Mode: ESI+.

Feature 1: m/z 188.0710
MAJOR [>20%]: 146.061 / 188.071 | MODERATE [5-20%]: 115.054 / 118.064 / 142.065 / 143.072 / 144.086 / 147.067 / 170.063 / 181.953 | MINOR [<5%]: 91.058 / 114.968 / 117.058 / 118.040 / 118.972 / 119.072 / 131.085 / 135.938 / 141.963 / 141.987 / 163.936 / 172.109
Composition C11H10NO2+; not identified further. Estimated probability 1.00. Retention 1.3 min.
Annotated peaks: m/z 115.054 C9H7+ (C2H3NO2 lost); m/z 118.064 C8H8N+ (C3H2O2 lost); m/z 142.065 C10H8N+ (CH2O2 lost); m/z 146.061 C9H8NO+ (C2H2O lost); m/z 188.071 C11H10NO2+ precursor

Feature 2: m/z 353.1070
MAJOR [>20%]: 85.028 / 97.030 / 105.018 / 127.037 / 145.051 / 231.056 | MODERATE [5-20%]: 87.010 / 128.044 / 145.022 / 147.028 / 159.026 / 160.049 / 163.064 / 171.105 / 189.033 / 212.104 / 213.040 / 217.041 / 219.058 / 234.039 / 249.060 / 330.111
Composition C13H21O11+; not identified further. This ion alone may not settle the call. Estimated probability 0.95. Retention 1.3 min.
Annotated peaks: m/z 85.028 C4H5O2+; m/z 105.018 C3H5O4+; m/z 127.037 C6H7O3+; m/z 147.028 C5H7O5+; m/z 249.060 C9H13O8+ (C4H8O3 lost)

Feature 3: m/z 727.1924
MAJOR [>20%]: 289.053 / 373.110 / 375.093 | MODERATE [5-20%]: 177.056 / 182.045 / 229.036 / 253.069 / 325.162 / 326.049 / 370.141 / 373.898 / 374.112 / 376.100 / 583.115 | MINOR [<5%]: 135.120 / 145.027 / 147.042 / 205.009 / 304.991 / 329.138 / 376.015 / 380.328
Ion C26H40NaO22+, likely [2M+Na]+ of C13H20O11; structure open. This ion alone may not settle the call. Estimated probability 0.91. Retention 1.3 min.
Annotated peaks: m/z 145.027 C7H6NaO2+; m/z 147.042 C7H8NaO2+; m/z 205.009 C8H6NaO5+; m/z 375.093 C15H19O11+

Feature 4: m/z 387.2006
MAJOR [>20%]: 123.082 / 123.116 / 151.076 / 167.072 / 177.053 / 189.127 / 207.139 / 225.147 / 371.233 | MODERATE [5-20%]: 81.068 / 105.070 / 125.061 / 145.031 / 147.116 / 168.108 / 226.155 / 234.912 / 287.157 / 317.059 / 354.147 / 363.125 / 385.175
Composition C19H31O8+; not identified further. Estimated probability 0.95. Retention 1.9 min.
Possible structures for C19H30O8 [M+H]+ (probability): Citroside A, CC(=O)C=C=C1C(C)(C)CC(O)CC1(C)OC1OC(CO)C(O)C(O)C1O: 0.20; CC(=O)C=CC12OC1(C)CC(OC1OC(CO)C(O)C(O)C1O)CC2(C)C: 0.09; Apocynoside I, CC(O)C=CC1C(COC2OC(CO)C(O)C(O)C2O)=CC(=O)CC1(C)C: 0.04; not listed: 0.67
Annotated peaks: m/z 105.070 C8H9+; m/z 123.082 C8H11O+; m/z 123.116 C9H15+; m/z 125.061 C7H9O2+; m/z 147.116 C11H15+; m/z 151.076 C9H11O2+; m/z 177.053 C10H9O3+; m/z 189.127 C13H17O+ (C6H14O7 lost); m/z 207.139 C13H19O2+ (C6H12O6 lost); m/z 225.147 C13H21O3+ (C6H10O5 lost)

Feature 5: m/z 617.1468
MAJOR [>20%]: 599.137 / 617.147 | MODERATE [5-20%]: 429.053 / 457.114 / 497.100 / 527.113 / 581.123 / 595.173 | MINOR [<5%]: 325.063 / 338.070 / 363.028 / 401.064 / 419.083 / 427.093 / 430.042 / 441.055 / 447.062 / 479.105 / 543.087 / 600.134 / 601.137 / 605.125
Composition C27H30NaO15+; not identified further. Likely class: Flavonoids. Estimated probability 0.92. Retention 1.9 min.
Possible structures for C27H30O15 [M+Na]+ (probability): Vicenin 2, O=c1cc(-c2ccc(O)cc2)oc2c(C3OC(CO)C(O)C(O)C3O)c(O)c(C3OC(CO)C(O)C(O)C3O)c(O)c12: 0.25; not listed: 0.75
Annotated peaks: m/z 479.105 C18H23O15+ (C9H7Na lost); m/z 497.100 C23H22NaO11+ (C4H8O4 lost); m/z 527.113 C24H24NaO12+ (C3H6O3 lost); m/z 599.137 C27H28NaO14+ (H2O lost); m/z 617.147 C27H30NaO15+ precursor

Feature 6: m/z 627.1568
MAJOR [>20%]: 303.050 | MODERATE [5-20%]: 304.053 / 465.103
Quercetin 3-O-sophoroside, O=c1c(OC2OC(CO)C(O)C(O)C2OC2OC(CO)C(O)C(O)C2O)c(-c2ccc(O)c(O)c2)oc2cc(O)cc(O)c12 or a close isomer (C27H30O17, [M+H]+). Likely class: Flavonoids. Estimated probability 0.93. Retention 2.1 min.
Possible structures for C27H30O17 [M+H]+ (probability): q-Gal-glu, O=c1c(OC2OC(CO)C(O)C(O)C2O)c(-c2ccc(O)c(O)c2)oc2cc(OC3OC(CO)C(O)C(O)C3O)cc(O)c12: 0.24; Quercetin 3-gentiobioside, O=c1c(OC2OC(COC3OC(CO)C(O)C(O)C3O)C(O)C(O)C2O)c(-c2ccc(O)c(O)c2)oc2cc(O)cc(O)c12: 0.07; Quercetin 3-O-sophoroside, O=c1c(OC2OC(CO)C(O)C(O)C2OC2OC(CO)C(O)C(O)C2O)c(-c2ccc(O)c(O)c2)oc2cc(O)cc(O)c12: 0.07; Quercetin-3,4'-O-di-beta-glucoside, O=c1c(OC2OC(CO)C(O)C(O)C2O)c(-c2ccc(OC3OC(CO)C(O)C(O)C3O)c(O)c2)oc2cc(O)cc(O)c12: 0.04; Quercetin 3-beta-laminaribioside, O=c1c(OC2OC(CO)C(O)C(OC3OC(CO)C(O)C(O)C3O)C2O)c(-c2ccc(O)c(O)c2)oc2cc(O)cc(O)c12: 0.04; not listed: 0.54
Annotated peaks: m/z 303.050 C15H11O7+; m/z 465.103 C21H21O12+ (C6H10O5 lost)

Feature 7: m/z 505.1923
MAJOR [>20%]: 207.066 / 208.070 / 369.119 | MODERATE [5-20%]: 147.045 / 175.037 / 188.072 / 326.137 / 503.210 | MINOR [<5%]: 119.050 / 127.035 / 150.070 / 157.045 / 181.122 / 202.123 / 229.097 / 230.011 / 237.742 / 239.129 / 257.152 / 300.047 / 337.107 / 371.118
Ion C22H33O13+, likely [M+H]+ of C22H32O13; structure open. Likely class: Fatty Acyls. Estimated probability 0.92. Retention 2.1 min.
Possible structures for C22H32O13 [M+H]+ (probability): COc1cc(C=CC(=O)OCC2OC(OCC(O)C(C)(O)CO)C(O)C(O)C2O)cc(OC)c1O: 0.24; COc1cc(C=CC(=O)OCC2OC(OCC(C)(O)C(O)CO)C(O)C(O)C2O)cc(OC)c1O: 0.10; not listed: 0.66
Annotated peaks: m/z 119.050 C8H7O+; m/z 147.045 C9H7O2+; m/z 175.037 C10H7O3+; m/z 181.122 C11H17O2+; m/z 207.066 C11H11O4+; m/z 257.152 C17H21O2+; m/z 369.119 C17H21O9+ (C5H12O4 lost)

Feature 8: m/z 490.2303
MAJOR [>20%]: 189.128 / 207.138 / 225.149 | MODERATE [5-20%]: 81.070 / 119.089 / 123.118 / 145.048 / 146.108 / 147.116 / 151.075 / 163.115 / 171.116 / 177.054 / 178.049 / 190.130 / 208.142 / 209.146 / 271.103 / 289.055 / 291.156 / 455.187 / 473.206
Ion C22H36NO11+, likely [M+NH4]+ of C22H32O11; structure open. Estimated probability 0.94. Retention 2.2 min.
Annotated peaks: m/z 81.070 C6H9+; m/z 123.118 C9H15+; m/z 145.048 C6H9O4+; m/z 147.116 C11H15+; m/z 151.075 C9H11O2+; m/z 171.116 C13H15+; m/z 177.054 C10H9O3+; m/z 178.049 C9H8NO3+; m/z 189.128 C13H17O+; m/z 207.138 C13H19O2+; m/z 225.149 C13H21O3+; m/z 271.103 C9H19O9+; m/z 289.055 C11H13O9+; m/z 291.156 C17H23O4+ (C5H13NO7 lost); m/z 455.187 C22H31O10+ (H2O + NH3 lost)

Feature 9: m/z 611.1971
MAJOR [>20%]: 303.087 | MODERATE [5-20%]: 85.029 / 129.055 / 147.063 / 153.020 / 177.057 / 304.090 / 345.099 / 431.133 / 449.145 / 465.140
Composition C28H35O15+; not identified further. Estimated probability 1.00. Retention 2.2 min.
Annotated peaks: m/z 85.029 C4H5O2+; m/z 129.055 C6H9O3+; m/z 303.087 C16H15O6+; m/z 345.099 C18H17O7+; m/z 431.133 C22H23O9+ (C6H12O6 lost); m/z 449.145 C22H25O10+ (C6H10O5 lost); m/z 465.140 C22H25O11+ (C6H10O4 lost)

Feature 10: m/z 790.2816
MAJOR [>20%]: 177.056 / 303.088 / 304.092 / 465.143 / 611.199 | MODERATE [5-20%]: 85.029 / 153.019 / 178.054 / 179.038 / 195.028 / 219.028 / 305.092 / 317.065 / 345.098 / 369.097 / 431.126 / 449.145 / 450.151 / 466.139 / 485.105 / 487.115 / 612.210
Composition C34H48NO20+; not identified further. Likely class: Flavonoids. Estimated probability 1.00. Retention 2.3 min.
Annotated peaks: m/z 85.029 C4H5O2+; m/z 153.019 C7H5O4+; m/z 195.028 C9H7O5+; m/z 219.028 C11H7O5+; m/z 317.065 C16H13O7+; m/z 345.098 C18H17O7+; m/z 369.097 C20H17O7+; m/z 431.126 C29H19O4+; m/z 449.145 C22H25O10+; m/z 466.139 C14H28NO16+; m/z 487.115 C13H27O19+

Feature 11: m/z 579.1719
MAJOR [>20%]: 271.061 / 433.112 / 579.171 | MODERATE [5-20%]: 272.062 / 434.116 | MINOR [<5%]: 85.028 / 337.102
Composition C27H31O14+; not identified further. Estimated probability 1.00. Retention 2.7 min.
Annotated peaks: m/z 271.061 C15H11O5+; m/z 433.112 C21H21O10+ (C6H10O4 lost); m/z 579.171 C27H31O14+ precursor

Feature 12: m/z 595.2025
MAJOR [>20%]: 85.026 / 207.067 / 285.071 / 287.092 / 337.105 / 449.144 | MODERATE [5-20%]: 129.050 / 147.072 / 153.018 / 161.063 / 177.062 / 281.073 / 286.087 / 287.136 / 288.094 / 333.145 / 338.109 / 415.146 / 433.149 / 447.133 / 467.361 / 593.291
Composition C28H35O14+; not identified further. Likely class: Flavonoids. Estimated probability 0.99. Retention 3.5 min.
Annotated peaks: m/z 153.018 C7H5O4+; m/z 287.092 C16H15O5+; m/z 333.145 C22H21O3+; m/z 337.105 C20H17O5+; m/z 415.146 C15H27O13+ (C13H8O lost); m/z 433.149 C22H25O9+ (C6H10O5 lost); m/z 449.144 C22H25O10+ (C6H10O4 lost)

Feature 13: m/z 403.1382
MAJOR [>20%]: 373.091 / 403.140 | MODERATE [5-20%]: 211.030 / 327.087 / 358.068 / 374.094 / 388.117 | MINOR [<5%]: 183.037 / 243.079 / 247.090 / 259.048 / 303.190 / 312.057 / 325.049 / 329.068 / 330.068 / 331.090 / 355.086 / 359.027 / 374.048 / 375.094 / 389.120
Ion C21H23O8+, likely [M+H]+ of C21H22O8; structure open. Likely class: Flavonoids. Estimated probability 0.97. Retention 5.2 min.
Possible structures for C21H22O8 [M+H]+ (probability): Hexamethylquercetagetin, COc1ccc(-c2oc3cc(OC)c(OC)c(OC)c3c(=O)c2OC)cc1OC: 0.06; Nobiletin, COc1ccc(-c2cc(=O)c3c(OC)c(OC)c(OC)c(OC)c3o2)cc1OC: 0.05; not listed: 0.89
Annotated peaks: m/z 327.087 C18H15O6+ (C3H8O2 lost); m/z 329.068 C17H13O7+ (C4H10O lost); m/z 373.091 C19H17O8+ (C2H6 lost); m/z 403.140 C21H23O8+ precursor

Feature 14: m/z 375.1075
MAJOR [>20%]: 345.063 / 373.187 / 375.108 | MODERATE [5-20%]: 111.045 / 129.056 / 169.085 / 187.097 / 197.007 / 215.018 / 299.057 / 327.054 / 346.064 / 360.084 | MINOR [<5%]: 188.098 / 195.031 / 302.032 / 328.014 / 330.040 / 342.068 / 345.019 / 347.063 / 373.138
Ion C19H19O8+, likely [M+H]+ of C19H18O8; structure open. Likely class: Flavonoids. Estimated probability 0.95. Retention 5.3 min.
Annotated peaks: m/z 111.045 C6H7O2+; m/z 129.056 C6H9O3+; m/z 169.085 C9H13O3+; m/z 197.007 C8H5O6+ (C11H14O2 lost); m/z 215.018 C8H7O7+ (C11H12O lost); m/z 299.057 C16H11O6+ (C3H8O2 lost); m/z 345.063 C17H13O8+ (C2H6 lost); m/z 375.108 C19H19O8+ precursor

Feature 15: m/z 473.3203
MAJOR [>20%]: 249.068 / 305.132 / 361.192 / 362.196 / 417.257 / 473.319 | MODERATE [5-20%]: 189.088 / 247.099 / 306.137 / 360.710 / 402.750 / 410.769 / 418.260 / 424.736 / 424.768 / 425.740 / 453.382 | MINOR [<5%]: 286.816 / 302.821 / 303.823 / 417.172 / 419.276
Ion C29H46O3P+, likely [M+H]+ of C29H45O3P; structure open. Likely class: Benzene and substituted derivatives. Estimated probability 0.90. Retention 11.5 min.
Possible structures for C29H45O3P [M+H]+ (probability): CC(C)(C)c1ccc(OP(C)(=O)Oc2ccc(C(C)(C)C)cc2C(C)(C)C)c(C(C)(C)C)c1: 0.25; bis(2,4-ditert-butylphenyl) methyl phosphite, COP(Oc1ccc(C(C)(C)C)cc1C(C)(C)C)Oc1ccc(C(C)(C)C)cc1C(C)(C)C: 0.14; Cc1cc(C(C)(C)C)c(OP(O)Oc2ccc(C(C)(C)C)cc2C(C)(C)C)c(C(C)(C)C)c1: 0.11; not listed: 0.50
Annotated peaks: m/z 305.132 C17H22O3P+ (C12H24 lost); m/z 361.192 C21H30O3P+ (C8H16 lost); m/z 417.257 C25H38O3P+ (C4H8 lost); m/z 473.319 C29H46O3P+ precursor

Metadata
Organism: Citrus sinensis
Instrument: maXis 4G
Preparation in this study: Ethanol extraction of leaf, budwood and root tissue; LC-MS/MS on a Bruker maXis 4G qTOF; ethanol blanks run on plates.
Sample metadata: strain: Hamlin scion; disease rating: 3.5; genotype: rootstock Swingle; extract: ethanol; health: Sick; material: Leaf; setting: orchard grove
Dataset: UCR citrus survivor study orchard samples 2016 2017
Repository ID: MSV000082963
